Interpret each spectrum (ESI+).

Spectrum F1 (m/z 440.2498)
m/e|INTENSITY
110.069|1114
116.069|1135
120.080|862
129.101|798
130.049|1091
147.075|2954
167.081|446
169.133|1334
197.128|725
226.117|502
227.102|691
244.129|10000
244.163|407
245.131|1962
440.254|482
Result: C20H34N5O6+; most likely C20H33N5O6 as [M+H]+. No structure assigned. Likely class: Polypeptides. Elutes at 268 s.
Assigned peaks: 244.163: C11H22N3O3+; 227.102: C10H15N2O4+; 226.117: C10H16N3O3+; 197.128: C10H17N2O2+; 169.133: C9H17N2O+; 167.081: C8H11N2O2+; 147.075: C5H11N2O3+; 130.049: C5H8NO3+; 129.101: C6H13N2O+; 120.080: C8H10N+; 116.069: C5H10NO2+; 110.069: C5H8N3+
Ranked candidates for C20H33N5O6 [M+H]+: CC(C)C(NC(=O)C1CCCN1)C(=O)N1CCCC1C(=O)NC(CCC(N)=O)C(=O)O (in silico) 0.21; not listed 0.79

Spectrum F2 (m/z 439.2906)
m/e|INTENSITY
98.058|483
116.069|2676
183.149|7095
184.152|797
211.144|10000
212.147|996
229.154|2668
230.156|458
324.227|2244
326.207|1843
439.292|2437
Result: C22H39N4O5+; most likely C22H38N4O5 as [M+H]+. No structure assigned. Likely class: Polypeptides. Elutes at 306 s.
Assigned peaks: 439.292: precursor; 324.227: C17H30N3O3+; 211.144: C11H19N2O2+; 183.149: C10H19N2O+; 116.069: C5H10NO2+; 98.058: C5H8NO+
Ranked candidates for C22H38N4O5 [M+H]+: CC(C)CC(N)C(=O)N1CCCC1C(=O)NC(CC(C)C)C(=O)N1CCCC1C(=O)O (in silico) 0.07; CCC(C)C(N)C(=O)N1CCCC1C(=O)NC(CC(C)C)C(=O)N1CCCC1C(=O)O (in silico) 0.04; CCC(C)C(NC(=O)C1CCCN1C(=O)C(N)CC(C)C)C(=O)N1CCCC1C(=O)O (in silico) 0.03; not listed 0.86

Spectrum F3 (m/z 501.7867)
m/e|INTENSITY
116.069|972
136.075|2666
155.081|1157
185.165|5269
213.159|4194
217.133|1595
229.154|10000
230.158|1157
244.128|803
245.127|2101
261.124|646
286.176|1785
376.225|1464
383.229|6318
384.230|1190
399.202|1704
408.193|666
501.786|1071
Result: Unknown. Elutes at 378 s.

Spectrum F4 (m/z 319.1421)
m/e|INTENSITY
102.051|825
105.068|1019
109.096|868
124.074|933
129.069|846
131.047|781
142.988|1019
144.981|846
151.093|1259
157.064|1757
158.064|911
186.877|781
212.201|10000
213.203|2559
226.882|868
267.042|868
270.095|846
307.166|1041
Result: No annotation. Elutes at 413 s.

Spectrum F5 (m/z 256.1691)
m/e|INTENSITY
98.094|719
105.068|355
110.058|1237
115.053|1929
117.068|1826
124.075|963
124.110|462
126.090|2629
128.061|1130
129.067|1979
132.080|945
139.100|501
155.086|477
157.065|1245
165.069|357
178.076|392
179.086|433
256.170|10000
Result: The ion is C17H22NO+. Elutes at 436 s.
Assigned peaks: 256.170: precursor; 157.065: C11H9O+; 155.086: C12H11+; 132.080: C9H10N+; 129.067: C10H9+; 126.090: C7H12NO+; 124.110: C8H14N+; 124.075: C7H10NO+; 117.068: C9H9+; 115.053: C9H7+; 110.058: C6H8NO+; 105.068: C8H9+; 98.094: C6H12N+

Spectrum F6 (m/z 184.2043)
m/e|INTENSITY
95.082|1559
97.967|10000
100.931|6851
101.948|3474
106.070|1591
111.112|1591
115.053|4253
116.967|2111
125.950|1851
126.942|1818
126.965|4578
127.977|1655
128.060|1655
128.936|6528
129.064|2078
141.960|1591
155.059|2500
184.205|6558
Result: Not annotated. Elutes at 464 s.

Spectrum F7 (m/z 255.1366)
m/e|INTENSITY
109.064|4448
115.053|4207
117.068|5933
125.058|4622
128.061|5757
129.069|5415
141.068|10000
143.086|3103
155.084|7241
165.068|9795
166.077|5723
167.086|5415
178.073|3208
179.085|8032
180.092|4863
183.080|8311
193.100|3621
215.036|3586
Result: The ion is C17H19O2+. Elutes at 478 s.
Assigned peaks: 193.100: C15H13+; 183.080: C13H11O+; 179.085: C14H11+; 167.086: C13H11+; 165.068: C13H9+; 155.084: C12H11+; 143.086: C11H11+; 141.068: C11H9+; 129.069: C10H9+; 125.058: C7H9O2+; 117.068: C9H9+; 115.053: C9H7+; 109.064: C7H9O+

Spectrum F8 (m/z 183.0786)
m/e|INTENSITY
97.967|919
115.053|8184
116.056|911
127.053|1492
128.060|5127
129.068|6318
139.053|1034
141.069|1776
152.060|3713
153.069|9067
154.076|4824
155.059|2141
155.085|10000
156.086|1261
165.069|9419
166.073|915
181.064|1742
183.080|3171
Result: The ion is C13H11O+. Elutes at 488 s.
Assigned peaks: 183.080: precursor; 165.069: C13H9+; 155.085: C12H11+; 153.069: C12H9+; 141.069: C11H9+; 139.053: C11H7+; 129.068: C10H9+; 127.053: C10H7+; 115.053: C9H7+

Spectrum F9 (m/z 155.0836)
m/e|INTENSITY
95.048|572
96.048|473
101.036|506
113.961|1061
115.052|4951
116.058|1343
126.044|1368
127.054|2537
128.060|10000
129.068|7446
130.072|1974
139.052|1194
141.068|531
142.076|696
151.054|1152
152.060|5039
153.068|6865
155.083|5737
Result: The ion is C12H11+. Elutes at 488 s.
Assigned peaks: 155.083: precursor; 141.068: C11H9+; 139.052: C11H7+; 129.068: C10H9+; 127.054: C10H7+; 115.052: C9H7+; 101.036: C8H5+

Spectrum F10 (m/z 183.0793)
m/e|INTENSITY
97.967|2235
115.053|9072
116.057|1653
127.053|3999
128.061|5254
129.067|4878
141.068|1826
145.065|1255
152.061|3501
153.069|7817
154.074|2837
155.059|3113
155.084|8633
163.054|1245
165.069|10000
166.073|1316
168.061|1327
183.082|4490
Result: The ion is C13H11O+. Elutes at 490 s.
Assigned peaks: 165.069: C13H9+; 155.084: C12H11+; 153.069: C12H9+; 145.065: C10H9O+; 141.068: C11H9+; 129.067: C10H9+; 127.053: C10H7+; 115.053: C9H7+

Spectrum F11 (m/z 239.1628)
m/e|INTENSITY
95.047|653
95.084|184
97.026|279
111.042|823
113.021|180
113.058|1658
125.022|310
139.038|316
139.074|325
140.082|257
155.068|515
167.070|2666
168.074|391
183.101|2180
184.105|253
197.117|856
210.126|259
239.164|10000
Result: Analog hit: Photopyrone A | CCCCCCc1c(O)cc(CC(C)C)oc1=O | [M+H]+ | delta -14.0157 | -CH2. Ion C14H23O3+, neutral C14H22O3. Likely change: one CH2 fewer (demethylated form or lower homolog). The formula is firmer than the structure. Elutes at 513 s.
Assigned peaks: 239.164: precursor; 197.117: C11H17O3+; 183.101: C10H15O3+; 167.070: C9H11O3+; 155.068: C8H11O3+; 139.074: C8H11O2+; 139.038: C7H7O3+; 125.022: C6H5O3+; 113.058: C6H9O2+; 113.021: C5H5O3+; 111.042: C6H7O2+; 97.026: C5H5O2+; 95.084: C7H11+; 95.047: C6H7O+

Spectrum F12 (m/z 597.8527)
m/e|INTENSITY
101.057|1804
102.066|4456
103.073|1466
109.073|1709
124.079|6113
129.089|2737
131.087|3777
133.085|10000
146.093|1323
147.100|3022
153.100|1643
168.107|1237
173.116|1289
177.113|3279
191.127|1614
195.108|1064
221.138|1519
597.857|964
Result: Unknown. Elutes at 518 s.

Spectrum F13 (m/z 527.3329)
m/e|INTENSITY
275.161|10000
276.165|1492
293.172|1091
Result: The ion is C30H48NaO6+. Elutes at 542 s.

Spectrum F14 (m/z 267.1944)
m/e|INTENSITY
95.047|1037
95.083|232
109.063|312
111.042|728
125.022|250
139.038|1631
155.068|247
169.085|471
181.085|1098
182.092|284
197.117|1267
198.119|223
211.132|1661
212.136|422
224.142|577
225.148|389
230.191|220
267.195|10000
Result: C16H27O3+; most likely C16H26O3 as [M+H]+. No structure assigned. Likely class: Pyrans. Elutes at 563 s.
Assigned peaks: 267.195: precursor; 225.148: C13H21O3+; 211.132: C12H19O3+; 197.117: C11H17O3+; 181.085: C10H13O3+; 169.085: C9H13O3+; 155.068: C8H11O3+; 139.038: C7H7O3+; 125.022: C6H5O3+; 111.042: C6H7O2+; 109.063: C7H9O+; 95.083: C7H11+; 95.047: C6H7O+

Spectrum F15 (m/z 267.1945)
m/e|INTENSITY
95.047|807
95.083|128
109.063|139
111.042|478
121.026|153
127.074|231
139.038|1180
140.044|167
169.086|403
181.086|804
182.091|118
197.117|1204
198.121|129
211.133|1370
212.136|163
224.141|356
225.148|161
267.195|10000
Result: The ion is C16H27O3+. Likely class: Pyrans. Elutes at 566 s.
Assigned peaks: 267.195: precursor; 225.148: C13H21O3+; 211.133: C12H19O3+; 197.117: C11H17O3+; 181.086: C10H13O3+; 169.086: C9H13O3+; 139.038: C7H7O3+; 127.074: C7H11O2+; 121.026: C7H5O2+; 111.042: C6H7O2+; 109.063: C7H9O+; 95.083: C7H11+; 95.047: C6H7O+

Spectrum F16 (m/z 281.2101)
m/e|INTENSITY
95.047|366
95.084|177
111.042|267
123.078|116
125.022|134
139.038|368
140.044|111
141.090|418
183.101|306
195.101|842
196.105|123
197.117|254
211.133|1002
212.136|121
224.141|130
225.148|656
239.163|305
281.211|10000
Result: C17H29O3+; most likely C17H28O3 as [M+H]+. No structure assigned. Likely class: Pyrans. Elutes at 606 s.
Assigned peaks: 281.211: precursor; 239.163: C14H23O3+; 225.148: C13H21O3+; 211.133: C12H19O3+; 197.117: C11H17O3+; 195.101: C11H15O3+; 183.101: C10H15O3+; 141.090: C8H13O2+; 139.038: C7H7O3+; 125.022: C6H5O3+; 123.078: C8H11O+; 111.042: C6H7O2+; 95.084: C7H11+; 95.047: C6H7O+
Ranked candidates for C17H28O3 [M+H]+: Photopyrone C, CCCCCCCCc1c(O)cc(CC(C)C)oc1=O 0.14; CCCCCCCc1c(O)cc(CCCCC)oc1=O (in silico) 0.06; not listed 0.80

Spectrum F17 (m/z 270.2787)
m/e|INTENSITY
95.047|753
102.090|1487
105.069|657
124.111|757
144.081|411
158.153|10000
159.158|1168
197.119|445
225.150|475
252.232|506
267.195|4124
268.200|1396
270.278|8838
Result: C17H36NO+; most likely C17H35NO as [M+H]+. No structure assigned. Elutes at 671 s.
Assigned peaks: 270.278: precursor; 158.153: C9H20NO+; 124.111: C8H14N+; 102.090: C5H12NO+
Ranked candidates for C17H35NO [M+H]+: N-octylnonanamide, CCCCCCCCNC(=O)CCCCCCCC 0.24; N-(2-ethylhexyl)-3,5,5-trimethylhexanamide, CCCCC(CC)CNC(=O)CC(C)CC(C)(C)C 0.04; 7-methyl-N-octyloctanamide, CCCCCCCCNC(=O)CCCCCC(C)C 0.03; not listed 0.69

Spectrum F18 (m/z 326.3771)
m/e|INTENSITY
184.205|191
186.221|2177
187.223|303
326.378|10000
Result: Didecyl-dimethylammonium, CCCCCCCCCC[N+](C)(C)CCCCCCCCCC or a close isomer (C22H48N, [M]+). Likely class: Organonitrogen compounds. Elutes at 705 s.
Assigned peaks: 326.378: precursor; 186.221: C12H28N+; 184.205: C12H26N+
Ranked candidates for C22H48N [M]+: Didecyl-dimethylammonium, CCCCCCCCCC[N+](C)(C)CCCCCCCCCC 0.96; not listed 0.04

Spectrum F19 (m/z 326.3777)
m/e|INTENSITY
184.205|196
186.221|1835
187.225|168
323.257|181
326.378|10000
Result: Didecyl-dimethylammonium, CCCCCCCCCC[N+](C)(C)CCCCCCCCCC or a close isomer (C22H48N, [M]+). Likely class: Organonitrogen compounds. Elutes at 706 s.
Assigned peaks: 326.378: precursor; 186.221: C12H28N+; 184.205: C12H26N+
Ranked candidates for C22H48N [M]+: Didecyl-dimethylammonium, CCCCCCCCCC[N+](C)(C)CCCCCCCCCC 0.96; not listed 0.04

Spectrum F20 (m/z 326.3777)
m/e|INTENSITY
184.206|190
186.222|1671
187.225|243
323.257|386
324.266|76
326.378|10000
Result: Didecyl-dimethylammonium, CCCCCCCCCC[N+](C)(C)CCCCCCCCCC or a close isomer (C22H48N, [M]+). Likely class: Organonitrogen compounds. Elutes at 706 s.
Assigned peaks: 326.378: precursor; 186.222: C12H28N+; 184.206: C12H26N+
Ranked candidates for C22H48N [M]+: Didecyl-dimethylammonium, CCCCCCCCCC[N+](C)(C)CCCCCCCCCC 0.95; not listed 0.05

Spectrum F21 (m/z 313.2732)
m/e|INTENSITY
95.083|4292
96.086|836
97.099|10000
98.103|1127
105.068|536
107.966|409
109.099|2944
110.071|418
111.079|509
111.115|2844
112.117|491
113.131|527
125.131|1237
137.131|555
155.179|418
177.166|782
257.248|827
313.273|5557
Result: The ion is C19H37O3+. Elutes at 744 s.
Assigned peaks: 313.273: precursor; 257.248: C16H33O2+; 155.179: C11H23+; 137.131: C10H17+; 125.131: C9H17+; 113.131: C8H17+; 111.115: C8H15+; 111.079: C7H11O+; 109.099: C8H13+; 105.068: C8H9+; 97.099: C7H13+; 95.083: C7H11+

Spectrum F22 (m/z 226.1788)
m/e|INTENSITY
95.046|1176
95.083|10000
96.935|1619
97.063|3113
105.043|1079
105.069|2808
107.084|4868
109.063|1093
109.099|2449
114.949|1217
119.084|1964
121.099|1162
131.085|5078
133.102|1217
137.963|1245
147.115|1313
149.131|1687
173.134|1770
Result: The ion is C13H24NO2+. Elutes at 776 s.
Assigned peaks: 149.131: C11H17+; 147.115: C11H15+; 131.085: C10H11+; 121.099: C9H13+; 119.084: C9H11+; 109.099: C8H13+; 109.063: C7H9O+; 107.084: C8H11+; 105.069: C8H9+; 97.063: C6H9O+; 95.083: C7H11+

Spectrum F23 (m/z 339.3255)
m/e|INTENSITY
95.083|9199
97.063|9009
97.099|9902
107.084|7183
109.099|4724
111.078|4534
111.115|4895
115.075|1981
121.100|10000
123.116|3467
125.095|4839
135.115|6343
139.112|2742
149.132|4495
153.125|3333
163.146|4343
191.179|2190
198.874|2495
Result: The ion is C22H43O2+. Elutes at 781 s.
Assigned peaks: 163.146: C12H19+; 153.125: C10H17O+; 149.132: C11H17+; 139.112: C9H15O+; 135.115: C10H15+; 125.095: C8H13O+; 123.116: C9H15+; 121.100: C9H13+; 115.075: C6H11O2+; 111.115: C8H15+; 111.078: C7H11O+; 109.099: C8H13+; 107.084: C8H11+; 97.099: C7H13+; 97.063: C6H9O+; 95.083: C7H11+

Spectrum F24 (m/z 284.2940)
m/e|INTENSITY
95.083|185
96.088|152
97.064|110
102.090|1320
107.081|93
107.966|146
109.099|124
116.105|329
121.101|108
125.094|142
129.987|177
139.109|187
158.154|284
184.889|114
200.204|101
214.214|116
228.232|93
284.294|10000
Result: The ion is C18H38NO+. Elutes at 798 s.
Assigned peaks: 284.294: precursor; 228.232: C14H30NO+; 214.214: C13H28NO+; 158.154: C9H20NO+; 139.109: C9H15O+; 125.094: C8H13O+; 121.101: C9H13+; 116.105: C6H14NO+; 109.099: C8H13+; 102.090: C5H12NO+; 97.064: C6H9O+; 95.083: C7H11+
Ranked candidates for C18H37NO [M+H]+: N,N-dimethylhexadecanamide, CCCCCCCCCCCCCCCC(=O)N(C)C 0.14; not listed 0.86

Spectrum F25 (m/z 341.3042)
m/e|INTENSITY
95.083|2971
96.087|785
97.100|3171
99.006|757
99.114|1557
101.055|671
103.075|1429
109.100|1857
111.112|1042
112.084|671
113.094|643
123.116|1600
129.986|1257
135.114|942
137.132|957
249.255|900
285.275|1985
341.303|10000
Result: The ion is C21H41O3+. Elutes at 810 s.
Assigned peaks: 341.303: precursor; 285.275: C18H37O2+; 249.255: C18H33+; 137.132: C10H17+; 123.116: C9H15+; 113.094: C7H13O+; 109.100: C8H13+; 103.075: C5H11O2+; 97.100: C7H13+; 95.083: C7H11+

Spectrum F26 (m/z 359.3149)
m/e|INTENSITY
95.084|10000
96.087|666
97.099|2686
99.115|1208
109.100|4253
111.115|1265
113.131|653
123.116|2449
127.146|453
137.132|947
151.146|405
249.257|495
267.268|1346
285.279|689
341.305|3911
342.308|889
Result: Lipid MG 18:0 (C21H42O4, [M+H]+); chains and positions are not fixed. Elutes at 819 s.
Assigned peaks: 341.305: C21H41O3+; 267.268: C18H35O+; 249.257: C18H33+; 151.146: C11H19+; 137.132: C10H17+; 127.146: C9H19+; 123.116: C9H15+; 113.131: C8H17+; 111.115: C8H15+; 109.100: C8H13+; 99.115: C7H15+; 97.099: C7H13+; 95.084: C7H11+

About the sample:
Sample origin: Photorhabdus
Instrument: impact
Preparation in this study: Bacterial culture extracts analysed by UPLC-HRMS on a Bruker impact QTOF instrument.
Study: Xenorhabdus Photorhabdus GoetheUni
Accession: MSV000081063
